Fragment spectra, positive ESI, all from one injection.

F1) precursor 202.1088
79.0294 / 6.2 = C4H3N2+ loss of C6H9N3
93.0449 / 9.8 = C5H5N2+ loss of C5H7N3
107.0604 / 3.0
119.0606 / 2.7
120.0558 / 30.0 = C6H6N3+ loss of C4H6N2
121.0638 / 8.7
134.0714 / 10.2 = C7H8N3+ loss of C3H4N2
136.0874 / 3.5
138.0666 / 4.5
161.0824 / 100.0 = C8H9N4+ loss of C2H3N
162.0901 / 4.9
175.0983 / 7.0 = C9H11N4+ loss of HCN
179.0928 / 11.8
202.1089 / 28.5 = C10H12N5+ (precursor)
Annotation: Composition C10H12N5+; not identified further. It comes off at 13.1 min.

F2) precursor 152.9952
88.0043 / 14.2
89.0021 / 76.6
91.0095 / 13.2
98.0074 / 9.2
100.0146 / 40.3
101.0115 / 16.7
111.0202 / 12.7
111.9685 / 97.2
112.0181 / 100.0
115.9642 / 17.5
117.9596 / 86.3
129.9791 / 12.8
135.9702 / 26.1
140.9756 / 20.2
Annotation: Not annotated. It comes off at 13.2 min.

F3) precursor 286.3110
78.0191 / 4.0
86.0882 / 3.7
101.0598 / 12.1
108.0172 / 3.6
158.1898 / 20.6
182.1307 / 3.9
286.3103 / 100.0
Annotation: Unknown. It comes off at 13.3 min.

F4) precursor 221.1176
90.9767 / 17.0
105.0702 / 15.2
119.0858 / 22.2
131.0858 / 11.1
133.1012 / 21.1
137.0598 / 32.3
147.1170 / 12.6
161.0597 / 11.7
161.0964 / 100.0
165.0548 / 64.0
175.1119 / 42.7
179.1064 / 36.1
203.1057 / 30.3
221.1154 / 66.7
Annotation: No annotation. It comes off at 13.9 min.

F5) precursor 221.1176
90.9771 / 12.6
105.0697 / 20.4 = C8H9+ loss of C5H8O3
119.0863 / 15.1 = C9H11+ loss of C4H6O3
133.1014 / 24.2 = C10H13+ loss of C3H4O3
137.0598 / 32.1 = C8H9O2+ loss of C5H8O
147.1176 / 12.2 = C11H15+ loss of C2H2O3
157.1016 / 13.2 = C12H13+ loss of CH2O2 + H2O
161.0963 / 100.0 = C11H13O+ loss of C2H4O2
165.0548 / 63.1 = C9H9O3+ loss of C4H8
175.1118 / 41.1 = C12H15O+ loss of CH2O2
179.1066 / 39.0 = C11H15O2+ loss of C2H2O
193.1232 / 14.4 = C12H17O2+ loss of CO
203.1055 / 24.8
221.1162 / 78.2 = C13H17O3+ (precursor)
Annotation: Likely formula C13H16O3 ([M+H]+, ion C13H17O3+). It comes off at 14.0 min.
Possible structures for C13H16O3 [M+H]+ (probability): CC(=O)C=CC12OC1(C)C=CC(=O)C2(C)C (0.21) | 7-tert-butyl-1-oxaspiro[4.5]deca-6,9-diene-2,8-dione, CC(C)(C)C1=CC2(C=CC1=O)CCC(=O)O2 (0.05) | other (0.74)

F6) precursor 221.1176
90.9767 / 20.8
105.0700 / 17.1 = C8H9+ loss of C5H8O3
119.0858 / 18.5 = C9H11+ loss of C4H6O3
133.1012 / 25.3 = C10H13+ loss of C3H4O3
137.0597 / 32.7 = C8H9O2+ loss of C5H8O
147.0806 / 11.4 = C10H11O+ loss of C3H6O2
147.1172 / 12.6 = C11H15+ loss of C2H2O3
161.0963 / 100.0 = C11H13O+ loss of C2H4O2
165.0549 / 59.9 = C9H9O3+ loss of C4H8
175.1117 / 48.1 = C12H15O+ loss of CH2O2
179.1068 / 39.1 = C11H15O2+ loss of C2H2O
193.1225 / 14.5 = C12H17O2+ loss of CO
203.1058 / 29.3 = C13H15O2+ loss of H2O
221.1162 / 71.1 = C13H17O3+ (precursor)
Annotation: Composition C13H17O3+; not identified further. It comes off at 14.1 min.

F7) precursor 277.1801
133.1015 / 3.3
137.0600 / 3.3
159.1171 / 2.7
161.0963 / 34.9 = C11H13O+ loss of C6H12O2
165.0548 / 11.3 = C9H9O3+ loss of C8H16
175.1119 / 10.0 = C12H15O+ loss of C5H10O2
179.1069 / 15.8 = C11H15O2+ loss of C6H10O
193.1222 / 3.1
203.1067 / 22.3 = C13H15O2+ loss of C4H10O
219.1380 / 3.6
221.1174 / 24.0 = C13H17O3+ loss of C4H8
235.1695 / 100.0 = C15H23O2+ loss of C2H2O
259.1330 / 2.6
277.1802 / 97.3 = C17H25O3+ (precursor)
Annotation: Composition C17H25O3+; not identified further. It comes off at 15.0 min.

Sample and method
Source given for the study: environmental samples
Acquired on: Q Exactive
Sample: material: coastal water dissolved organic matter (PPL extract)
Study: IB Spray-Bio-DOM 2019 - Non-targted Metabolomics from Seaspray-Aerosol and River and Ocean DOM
